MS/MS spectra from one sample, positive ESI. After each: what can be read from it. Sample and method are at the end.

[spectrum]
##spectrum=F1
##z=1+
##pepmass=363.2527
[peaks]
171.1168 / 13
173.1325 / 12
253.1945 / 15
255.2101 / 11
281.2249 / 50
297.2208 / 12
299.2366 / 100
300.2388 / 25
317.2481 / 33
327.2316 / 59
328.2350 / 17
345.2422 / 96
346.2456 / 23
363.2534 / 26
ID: Composition C22H35O4+; not identified further. Retention time: 3.5 min.
Peak formulas, by exact mass: 171.1168 C13H15+ (C9H20O4 lost); 173.1325 C13H17+ (C9H18O4 lost); 253.1945 C19H25+ (C3H10O4 lost); 255.2101 C19H27+ (C3H8O4 lost); 281.2249 C21H29+ (CH6O4 lost); 297.2208 C21H29O+ (CH6O3 lost); 299.2366 C21H31O+ (CH2O2 + H2O lost); 317.2481 C21H33O2+ (CH2O2 lost); 327.2316 C22H31O2+ (2 H2O lost); 345.2422 C22H33O3+ (H2O lost); 363.2534 C22H35O4+ (precursor)

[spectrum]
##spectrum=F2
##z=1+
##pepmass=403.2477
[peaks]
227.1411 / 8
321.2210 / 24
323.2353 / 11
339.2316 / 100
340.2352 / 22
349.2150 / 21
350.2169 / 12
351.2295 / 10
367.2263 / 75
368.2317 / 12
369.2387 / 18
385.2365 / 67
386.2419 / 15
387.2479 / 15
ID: Formula C24H34O5, ion [M+H]+. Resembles Dehydrocholic acid (CC(CCC(=O)O)C1CCC2C3C(=O)CC4CC(=O)CCC4(C)C3CC(=O)C12C) but not peak for peak; possibly an isomer. Retention time: 3.0 min.
Peak formulas, by exact mass: 321.2210 C23H29O+ (CH6O4 lost); 339.2316 C23H31O2+ (CH2O2 + H2O lost); 349.2150 C24H29O2+ (3 H2O lost); 367.2263 C24H31O3+ (2 H2O lost); 385.2365 C24H33O4+ (H2O lost)

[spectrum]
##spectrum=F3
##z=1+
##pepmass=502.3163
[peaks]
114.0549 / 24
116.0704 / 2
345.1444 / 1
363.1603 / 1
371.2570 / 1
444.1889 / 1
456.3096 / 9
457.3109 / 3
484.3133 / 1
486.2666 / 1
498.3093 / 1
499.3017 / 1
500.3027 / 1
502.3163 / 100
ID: Composition C29H44NO6+; not identified further. Retention time: 2.9 min.
Peak formulas, by exact mass: 114.0549 C5H8NO2+; 116.0704 C5H10NO2+; 371.2570 C24H35O3+ (C5H9NO3 lost); 456.3096 C28H42NO4+ (CH2O2 lost); 502.3163 C29H44NO6+ (precursor)
Ranked candidates for C29H43NO6 [M+H]+: CC(C)=CCCC(C)=CCCC1(C)OC2C(=C(O)CC3=C2CN(C(CC(C)C)C(=O)O)C3=O)CC1O, p=10%; C#CCN(C)C(=O)OC(CO)C(C)=CC12CC3OC(C)(C)OCC3=CC(C3C(CC1C)C3(C)C)C2O, p=6%; CCC(C)C(C(=O)O)N1CC2=C(CC(O)=C3CC(O)C(C)(CCC=C(C)CCC=C(C)C)OC32)C1=O, p=3%; none of these, p=81%

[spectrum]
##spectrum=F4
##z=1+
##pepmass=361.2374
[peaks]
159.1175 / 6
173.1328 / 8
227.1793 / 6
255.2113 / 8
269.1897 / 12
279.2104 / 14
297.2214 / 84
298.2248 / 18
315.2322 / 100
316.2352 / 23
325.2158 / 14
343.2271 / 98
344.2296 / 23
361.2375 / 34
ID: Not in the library, but it fragments like a known compound (C=CC1(C)CC(O)C2(CCC3C(C)(C(=O)O)CCCC3(C)C2=O)C1) offset by +26.0157 = +C2H2. 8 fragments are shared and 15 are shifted. Ion C22H33O4+, neutral C22H32O4. Treat the relationship as a lead only. Retention time: 3.5 min.
Peak formulas, by exact mass: 159.1175 C12H15+; 173.1328 C13H17+ (C9H16O4 lost); 227.1793 C17H23+ (C5H10O4 lost); 255.2113 C19H27+ (C3H6O4 lost); 279.2104 C21H27+ (CH6O4 lost); 297.2214 C21H29O+ (CH2O2 + H2O lost); 315.2322 C21H31O2+ (CH2O2 lost); 325.2158 C22H29O2+ (2 H2O lost); 343.2271 C22H31O3+ (H2O lost); 361.2375 C22H33O4+ (precursor)

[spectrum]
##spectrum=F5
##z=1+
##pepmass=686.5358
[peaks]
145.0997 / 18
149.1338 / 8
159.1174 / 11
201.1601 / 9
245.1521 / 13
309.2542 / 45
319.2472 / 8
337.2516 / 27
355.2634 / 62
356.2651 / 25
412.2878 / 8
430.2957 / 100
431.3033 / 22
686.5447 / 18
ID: Likely formula C42H71NO6 ([M+H]+, ion C42H72NO6+). Retention time: 8.8 min.
Peak formulas, by exact mass: 159.1174 C12H15+; 245.1521 C16H21O2+; 319.2472 C17H35O5+; 337.2516 C24H33O+; 355.2634 C24H35O2+; 430.2957 C26H40NO4+; 431.3033 C26H41NO4+•
Ranked candidates for C42H71NO6 [M+H]+: CCCCCCCCCCCCCCCC(=O)OC1CCC2(C)C(CCC3C2CC(=O)C2(C)C(C(C)CCC(=O)NCC(=O)O)CCC32)C1 (in silico), p=18%; none of these, p=82%

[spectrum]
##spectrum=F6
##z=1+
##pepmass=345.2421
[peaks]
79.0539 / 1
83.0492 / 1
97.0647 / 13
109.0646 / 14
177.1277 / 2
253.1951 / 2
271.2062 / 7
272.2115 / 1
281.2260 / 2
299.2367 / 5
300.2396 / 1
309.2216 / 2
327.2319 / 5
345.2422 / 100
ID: Composition C22H33O3+; not identified further. Class: Steroids and steroid derivatives. Retention time: 4.1 min.
Peak formulas, by exact mass: 79.0539 C6H7+; 83.0492 C5H7O+; 97.0647 C6H9O+; 109.0646 C7H9O+; 177.1277 C12H17O+ (C10H16O2 lost); 253.1951 C19H25+ (C3H8O3 lost); 271.2062 C19H27O+ (C3H6O2 lost); 281.2260 C21H29+ (CH2O2 + H2O lost); 299.2367 C21H31O+ (CH2O2 lost); 309.2216 C22H29O+ (2 H2O lost); 327.2319 C22H31O2+ (H2O lost); 345.2422 C22H33O3+ (precursor)

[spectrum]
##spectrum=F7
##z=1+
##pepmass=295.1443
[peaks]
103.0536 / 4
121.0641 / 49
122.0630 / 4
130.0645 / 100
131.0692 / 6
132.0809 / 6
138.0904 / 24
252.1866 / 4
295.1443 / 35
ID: Composition C18H19N2O2+; not identified further. Class: Indoles and derivatives. Retention time: 2.9 min.
Peak formulas, by exact mass: 103.0536 C8H7+ (C10H12N2O2 lost); 121.0641 C8H9O+ (C10H10N2O lost); 130.0645 C9H8N+ (C9H11NO2 lost); 132.0809 C9H10N+ (C9H9NO2 lost); 138.0904 C8H12NO+ (C10H7NO lost); 295.1443 C18H19N2O2+ (precursor)

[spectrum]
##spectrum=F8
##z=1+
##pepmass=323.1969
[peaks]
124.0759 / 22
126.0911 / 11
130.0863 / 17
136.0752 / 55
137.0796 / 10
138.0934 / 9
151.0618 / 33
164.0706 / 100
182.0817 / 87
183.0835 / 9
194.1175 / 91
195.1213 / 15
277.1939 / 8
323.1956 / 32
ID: Best ion formula, uncertain: C17H27N2O4+. Retention time: 2.5 min.
Peak formulas, by exact mass: 124.0759 C7H10NO+ (C10H17NO3 lost); 126.0911 C7H12NO+ (C10H15NO3 lost); 130.0863 C6H12NO2+ (C11H15NO2 lost); 136.0752 C8H10NO+ (C9H17NO3 lost); 151.0618 C8H9NO2+•; 164.0706 C9H10NO2+ (C8H17NO2 lost); 182.0817 C9H12NO3+ (C8H15NO lost); 194.1175 C11H16NO2+ (C6H11NO2 lost); 323.1956 C17H27N2O4+ (precursor)

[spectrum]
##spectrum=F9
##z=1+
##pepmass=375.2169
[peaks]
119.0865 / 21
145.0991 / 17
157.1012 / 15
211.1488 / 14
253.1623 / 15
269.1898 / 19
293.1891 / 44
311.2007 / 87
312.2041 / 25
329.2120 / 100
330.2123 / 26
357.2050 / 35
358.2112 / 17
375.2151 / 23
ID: Likely formula C22H30O5 ([M+H]+, ion C22H31O5+). Retention time: 2.8 min.
Peak formulas, by exact mass: 157.1012 C12H13+; 211.1488 C16H19+ (C6H12O5 lost); 269.1898 C19H25O+ (C3H6O4 lost); 293.1891 C21H25O+ (CH6O4 lost); 311.2007 C21H27O2+ (CH2O2 + H2O lost); 329.2120 C21H29O3+ (CH2O2 lost); 357.2050 C22H29O4+ (H2O lost); 375.2151 C22H31O5+ (precursor)

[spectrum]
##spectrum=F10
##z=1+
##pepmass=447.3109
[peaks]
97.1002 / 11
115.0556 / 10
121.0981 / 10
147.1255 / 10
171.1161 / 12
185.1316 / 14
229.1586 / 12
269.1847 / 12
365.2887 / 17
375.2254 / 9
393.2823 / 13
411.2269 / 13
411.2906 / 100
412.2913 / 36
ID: Composition C27H43O5+; not identified further. Retention time: 4.0 min.
Peak formulas, by exact mass: 97.1002 C7H13+; 171.1161 C13H15+; 185.1316 C14H17+; 229.1586 C16H21O+; 411.2906 C27H39O3+ (2 H2O lost)
Ranked candidates for C27H44O6 [M+H-H2O]+: Ecdysone, CC(C(O)CCC(C)(C)O)C1CCC2(O)C3=CC(=O)C4CC(O)C(O)CC4(C)C3CCC12C, p=10%; none of these, p=90%

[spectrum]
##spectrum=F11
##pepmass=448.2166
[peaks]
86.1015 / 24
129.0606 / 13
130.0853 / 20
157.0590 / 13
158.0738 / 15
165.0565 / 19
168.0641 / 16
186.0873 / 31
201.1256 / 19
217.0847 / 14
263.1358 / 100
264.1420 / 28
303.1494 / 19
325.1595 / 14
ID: Unassigned. Retention time: 2.2 min.

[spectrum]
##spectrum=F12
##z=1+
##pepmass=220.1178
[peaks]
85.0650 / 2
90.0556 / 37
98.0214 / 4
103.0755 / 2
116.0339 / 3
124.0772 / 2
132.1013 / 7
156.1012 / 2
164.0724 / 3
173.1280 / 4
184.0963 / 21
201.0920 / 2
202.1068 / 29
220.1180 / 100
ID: Level 3: C9H17NO5 | [M+H]+ | pantothenic acid or isomer | CC(C)(CO)C(O)C(=O)NCCC(=O)O. Retention time: 0.5 min.
Peak formulas, by exact mass: 85.0650 C5H9O+ (C4H9NO4 lost); 90.0556 C3H8NO2+ (C6H10O3 lost); 103.0755 C5H11O2+ (C4H7NO3 lost); 116.0339 C4H6NO3+ (C5H12O2 lost); 156.1012 C8H14NO2+ (CH2O2 + H2O lost); 184.0963 C9H14NO3+ (2 H2O lost); 202.1068 C9H16NO4+ (H2O lost); 220.1180 C9H18NO5+ (precursor)

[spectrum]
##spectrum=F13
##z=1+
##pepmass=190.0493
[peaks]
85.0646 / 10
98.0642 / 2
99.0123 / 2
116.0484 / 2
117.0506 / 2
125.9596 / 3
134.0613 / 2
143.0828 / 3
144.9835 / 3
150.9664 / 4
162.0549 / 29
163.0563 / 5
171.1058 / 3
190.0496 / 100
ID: Likely formula C10H7NO3 ([M+H]+, ion C10H8NO3+). Retention time: 1.1 min.
Peak formulas, by exact mass: 116.0484 C8H6N+ (C2H2O3 lost); 162.0549 C9H8NO2+ (CO lost); 190.0496 C10H8NO3+ (precursor)
Ranked candidates for C10H7NO3 [M+H]+: 8-hydroxy-2-quinolinecarboxylic acid, O=C(O)c1ccc2cccc(O)c2n1, p=10%; Kynurenic acid, O=C(O)c1cc(=O)c2ccccc2[nH]1, p=6%; none of these, p=84%

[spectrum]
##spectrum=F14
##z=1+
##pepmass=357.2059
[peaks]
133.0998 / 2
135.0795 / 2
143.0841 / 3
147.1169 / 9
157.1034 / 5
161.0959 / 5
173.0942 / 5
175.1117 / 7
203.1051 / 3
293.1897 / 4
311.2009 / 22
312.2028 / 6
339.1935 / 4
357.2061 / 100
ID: Likely formula C22H28O4 ([M+H]+, ion C22H29O4+). Retention time: 3.2 min.
Peak formulas, by exact mass: 135.0795 C9H11O+; 147.1169 C11H15+; 161.0959 C11H13O+ (C11H16O3 lost); 175.1117 C12H15O+ (C10H14O3 lost); 293.1897 C21H25O+ (CH2O2 + H2O lost); 311.2009 C21H27O2+ (CH2O2 lost); 339.1935 C22H27O3+ (H2O lost); 357.2061 C22H29O4+ (precursor)
Ranked candidates for C22H28O4 [M+H]+: CC(C(=O)O)C1CCC2C3C=CC4=CC(=O)CCC4(C)C3CC(=O)C12C, p=13%; CC(O)(C(=O)O)C1=CCC2C3CCC4=CC(=O)CCC4(C)C3=CCC12C, p=5%; none of these, p=82%

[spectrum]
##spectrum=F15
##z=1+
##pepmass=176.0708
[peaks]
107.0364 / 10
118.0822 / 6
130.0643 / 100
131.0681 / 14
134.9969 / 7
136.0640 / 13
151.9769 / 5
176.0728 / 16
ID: Likely formula C10H9NO2 ([M+H]+, ion C10H10NO2+). Retention time: 2.6 min.
Peak formulas, by exact mass: 107.0364 C6H5NO+•; 130.0643 C9H8N+ (CH2O2 lost)
Ranked candidates for C10H9NO2 [M+H]+: Indole-3-acetic acid, O=C(O)Cc1c[nH]c2ccccc12, p=33%; none of these, p=67%

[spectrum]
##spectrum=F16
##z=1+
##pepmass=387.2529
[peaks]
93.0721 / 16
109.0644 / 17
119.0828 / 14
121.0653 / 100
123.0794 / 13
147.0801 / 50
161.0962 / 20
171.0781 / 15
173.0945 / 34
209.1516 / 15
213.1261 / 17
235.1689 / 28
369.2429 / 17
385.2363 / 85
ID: Likely formula C24H34O4 ([M+H]+, ion C24H35O4+). Class: Steroids and steroid derivatives. Retention time: 3.5 min.
Peak formulas, by exact mass: 109.0644 C7H9O+; 121.0653 C8H9O+; 123.0794 C8H11O+; 147.0801 C10H11O+; 161.0962 C11H13O+; 213.1261 C15H17O+ (C9H18O3 lost); 235.1689 C15H23O2+ (C9H12O2 lost); 369.2429 C24H33O3+ (H2O lost)

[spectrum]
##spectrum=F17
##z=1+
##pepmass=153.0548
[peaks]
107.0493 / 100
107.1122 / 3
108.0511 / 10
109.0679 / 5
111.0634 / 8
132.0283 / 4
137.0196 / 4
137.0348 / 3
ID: Likely formula C8H8O3 ([M+H]+, ion C8H9O3+). Retention time: 1.3 min.
Peak formulas, by exact mass: 107.0493 C7H7O+ (CH2O2 lost)
Ranked candidates for C8H8O3 [M+H]+: 2-Hydroxyphenylacetic acid, O=C(O)Cc1ccccc1O, p=30%; 4-hydroxyphenylacetic acid, O=C(O)Cc1ccc(O)cc1, p=7%; 3-Hydroxyphenylacetic acid, O=C(O)Cc1cccc(O)c1, p=4%; none of these, p=59%

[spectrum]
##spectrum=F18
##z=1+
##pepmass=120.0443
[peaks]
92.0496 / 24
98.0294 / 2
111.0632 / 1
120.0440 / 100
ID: Likely formula C7H5NO ([M+H]+, ion C7H6NO+). Retention time: 1.7 min.
Peak formulas, by exact mass: 92.0496 C6H6N+ (CO lost); 120.0440 C7H6NO+ (precursor)
Ranked candidates for C7H5NO [M+H]+: 2-Hydroxybenzonitrile, N#Cc1ccccc1O, p=27%; 4-Hydroxybenzonitrile, N#Cc1ccc(O)cc1, p=8%; Benzisoxazole, c1ccc2oncc2c1, p=7%; none of these, p=58%

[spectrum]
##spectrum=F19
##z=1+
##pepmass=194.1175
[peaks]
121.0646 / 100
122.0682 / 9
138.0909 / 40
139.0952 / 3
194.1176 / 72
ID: Likely formula C11H15NO2 ([M+H]+, ion C11H16NO2+). Retention time: 2.3 min.
Peak formulas, by exact mass: 121.0646 C8H9O+ (C3H7NO lost); 138.0909 C8H12NO+ (C3H4O lost); 194.1176 C11H16NO2+ (precursor)
Ranked candidates for C11H15NO2 [M+H]+: N-[2-(4-hydroxyphenyl)ethyl]propanamide, CCC(=O)NCCc1ccc(O)cc1, p=48%; none of these, p=52%

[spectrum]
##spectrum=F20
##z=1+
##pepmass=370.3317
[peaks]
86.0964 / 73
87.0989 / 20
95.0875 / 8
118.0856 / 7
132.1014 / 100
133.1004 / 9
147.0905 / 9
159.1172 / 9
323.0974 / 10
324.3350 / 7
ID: Likely formula C22H43NO3 ([M+H]+, ion C22H44NO3+). Retention time: 6.7 min.
Peak formulas, by exact mass: 86.0964 C5H12N+; 118.0856 C5H12NO2+; 132.1014 C6H14NO2+; 133.1004 C10H13+; 159.1172 C12H15+
Ranked candidates for C22H43NO3 [M+H]+: Leu-C16:0, CCCCCCCCCCCCCCCC(=O)NC(CC(C)C)C(=O)O, p=39%; N-Palmitoyl isoleucine, CCCCCCCCCCCCCCCC(=O)NC(C(=O)O)C(C)CC, p=15%; none of these, p=46%

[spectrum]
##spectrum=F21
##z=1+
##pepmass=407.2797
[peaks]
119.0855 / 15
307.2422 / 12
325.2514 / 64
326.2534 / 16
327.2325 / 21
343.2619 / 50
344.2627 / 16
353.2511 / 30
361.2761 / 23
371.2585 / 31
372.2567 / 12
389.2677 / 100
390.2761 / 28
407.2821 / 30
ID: Composition C24H39O5+; not identified further. Retention time: 3.1 min.
Peak formulas, by exact mass: 119.0855 C9H11+; 307.2422 C23H31+ (CH8O5 lost); 325.2514 C23H33O+ (CH6O4 lost); 327.2325 C22H31O2+ (C2H8O3 lost); 343.2619 C23H35O2+ (CH2O2 + H2O lost); 371.2585 C24H35O3+ (2 H2O lost); 389.2677 C24H37O4+ (H2O lost); 390.2761 C24H38O4+•; 407.2821 C24H39O5+ (precursor)

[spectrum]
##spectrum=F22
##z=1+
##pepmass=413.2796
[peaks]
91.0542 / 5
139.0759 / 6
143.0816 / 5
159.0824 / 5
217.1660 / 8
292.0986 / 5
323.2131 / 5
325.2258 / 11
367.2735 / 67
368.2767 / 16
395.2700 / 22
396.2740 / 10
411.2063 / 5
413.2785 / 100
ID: Best ion formula, uncertain: C25H37N2O3+. Retention time: 3.4 min.
Peak formulas, by exact mass: 91.0542 C7H7+; 139.0759 C8H11O2+; 143.0816 C6H11N2O2+; 323.2131 C21H27N2O+ (C4H10O2 lost); 325.2258 C21H29N2O+ (C4H8O2 lost); 367.2735 C24H35N2O+ (CH2O2 lost); 395.2700 C25H35N2O2+ (H2O lost); 413.2785 C25H37N2O3+ (precursor)

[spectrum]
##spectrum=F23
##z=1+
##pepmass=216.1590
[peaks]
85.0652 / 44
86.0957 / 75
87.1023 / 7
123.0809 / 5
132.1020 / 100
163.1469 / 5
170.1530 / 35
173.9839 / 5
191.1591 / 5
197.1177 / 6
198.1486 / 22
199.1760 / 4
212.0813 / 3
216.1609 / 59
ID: [M+H]+ of C11H21NO3; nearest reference CCCCC(=O)NC(CC(C)C)C(=O)O, or a close isomer. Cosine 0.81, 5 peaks. Retention time: 2.9 min.
Peak formulas, by exact mass: 85.0652 C5H9O+ (C6H13NO2 lost); 86.0957 C5H12N+ (C6H10O3 lost); 132.1020 C6H14NO2+ (C5H8O lost); 170.1530 C10H20NO+ (CH2O2 lost); 198.1486 C11H20NO2+ (H2O lost); 216.1609 C11H22NO3+ (precursor)

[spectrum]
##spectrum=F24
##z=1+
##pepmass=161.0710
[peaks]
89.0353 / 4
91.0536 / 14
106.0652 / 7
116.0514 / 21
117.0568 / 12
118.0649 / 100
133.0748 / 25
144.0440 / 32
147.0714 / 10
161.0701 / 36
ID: Likely formula C9H8N2O ([M+H]+, ion C9H9N2O+). Class: Indoles and derivatives. Retention time: 2.5 min.
Peak formulas, by exact mass: 91.0536 C7H7+ (C2H2N2O lost); 106.0652 C7H8N+ (C2HNO lost); 117.0568 C8H7N+•; 118.0649 C8H8N+ (HNCO lost); 144.0440 C9H6NO+ (NH3 lost); 161.0701 C9H9N2O+ (precursor)
Ranked candidates for C9H8N2O [M+H]+: 1H-indole-5-carboxamide, NC(=O)c1ccc2[nH]ccc2c1, p=35%; 1H-indole-3-carboxamide, NC(=O)c1c[nH]c2ccccc12, p=14%; 1H-indole-4-carboxamide, NC(=O)c1cccc2[nH]ccc12, p=4%; none of these, p=47%

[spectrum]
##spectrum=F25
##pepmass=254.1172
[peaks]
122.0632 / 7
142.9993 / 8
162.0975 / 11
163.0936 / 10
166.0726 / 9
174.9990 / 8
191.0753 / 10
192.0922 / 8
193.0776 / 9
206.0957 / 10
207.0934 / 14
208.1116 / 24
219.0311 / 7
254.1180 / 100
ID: Unknown. Retention time: 1.8 min.

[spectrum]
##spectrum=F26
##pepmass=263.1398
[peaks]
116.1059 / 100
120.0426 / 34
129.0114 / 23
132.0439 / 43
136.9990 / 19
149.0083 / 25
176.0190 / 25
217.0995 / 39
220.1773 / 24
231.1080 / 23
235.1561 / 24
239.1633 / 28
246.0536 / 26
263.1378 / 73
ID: No confident match or formula. Retention time: 3.0 min.

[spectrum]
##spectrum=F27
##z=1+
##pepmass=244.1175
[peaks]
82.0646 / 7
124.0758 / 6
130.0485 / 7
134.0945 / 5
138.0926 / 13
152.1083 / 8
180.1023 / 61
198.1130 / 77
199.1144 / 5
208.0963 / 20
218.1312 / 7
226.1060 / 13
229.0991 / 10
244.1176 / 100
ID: Likely formula C11H17NO5 ([M+H]+, ion C11H18NO5+). Class: Carboxylic acids and derivatives. Retention time: 2.2 min.
Peak formulas, by exact mass: 82.0646 C5H8N+ (C6H10O5 lost); 124.0758 C7H10NO+ (C4H8O4 lost); 180.1023 C10H14NO2+ (CH2O2 + H2O lost); 198.1130 C10H16NO3+ (CH2O2 lost); 208.0963 C11H14NO3+ (2 H2O lost); 226.1060 C11H16NO4+ (H2O lost); 244.1176 C11H18NO5+ (precursor)

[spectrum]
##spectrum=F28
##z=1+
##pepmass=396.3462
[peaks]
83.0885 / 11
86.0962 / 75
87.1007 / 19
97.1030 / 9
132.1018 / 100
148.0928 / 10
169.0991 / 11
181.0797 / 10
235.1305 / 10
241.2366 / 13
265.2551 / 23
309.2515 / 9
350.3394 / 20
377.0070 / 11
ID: Composition C24H46NO3+; not identified further. Retention time: 6.9 min.
Peak formulas, by exact mass: 86.0962 C5H12N+; 132.1018 C6H14NO2+

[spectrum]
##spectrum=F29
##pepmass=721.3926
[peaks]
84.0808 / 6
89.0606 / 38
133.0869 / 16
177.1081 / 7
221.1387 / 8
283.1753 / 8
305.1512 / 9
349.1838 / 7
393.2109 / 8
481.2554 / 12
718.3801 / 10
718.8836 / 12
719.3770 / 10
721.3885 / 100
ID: Unknown. Retention time: 2.7 min.

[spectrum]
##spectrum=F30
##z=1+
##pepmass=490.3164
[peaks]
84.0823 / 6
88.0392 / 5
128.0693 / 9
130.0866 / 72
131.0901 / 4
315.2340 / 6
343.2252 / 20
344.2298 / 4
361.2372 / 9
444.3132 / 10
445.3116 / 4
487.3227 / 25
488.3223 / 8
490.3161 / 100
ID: Composition C28H44NO6+; not identified further. Retention time: 2.8 min.
Peak formulas, by exact mass: 88.0392 C3H6NO2+; 130.0866 C6H12NO2+; 343.2252 C22H31O3+ (C6H13NO3 lost); 361.2372 C22H33O4+ (C6H11NO2 lost); 490.3161 C28H44NO6+ (precursor)

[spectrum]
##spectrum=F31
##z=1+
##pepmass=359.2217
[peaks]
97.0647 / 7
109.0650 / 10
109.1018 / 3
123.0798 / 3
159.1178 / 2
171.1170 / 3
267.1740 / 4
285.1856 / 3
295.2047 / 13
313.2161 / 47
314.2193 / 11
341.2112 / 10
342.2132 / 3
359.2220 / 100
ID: Composition C22H31O4+; not identified further. Class: Steroids and steroid derivatives. Retention time: 3.2 min.
Peak formulas, by exact mass: 97.0647 C6H9O+; 109.0650 C7H9O+; 109.1018 C8H13+; 123.0798 C8H11O+; 171.1170 C13H15+ (C9H16O4 lost); 267.1740 C19H23O+ (C3H8O3 lost); 285.1856 C19H25O2+ (C3H6O2 lost); 295.2047 C21H27O+ (CH2O2 + H2O lost); 313.2161 C21H29O2+ (CH2O2 lost); 341.2112 C22H29O3+ (H2O lost); 359.2220 C22H31O4+ (precursor)

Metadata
Sample origin: Homo sapiens
Mass spectrometer: maXis
Method: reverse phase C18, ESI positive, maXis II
Extract: methanol-water (1:1)
Material: feces
Clinical group: healthy
Study: twin study
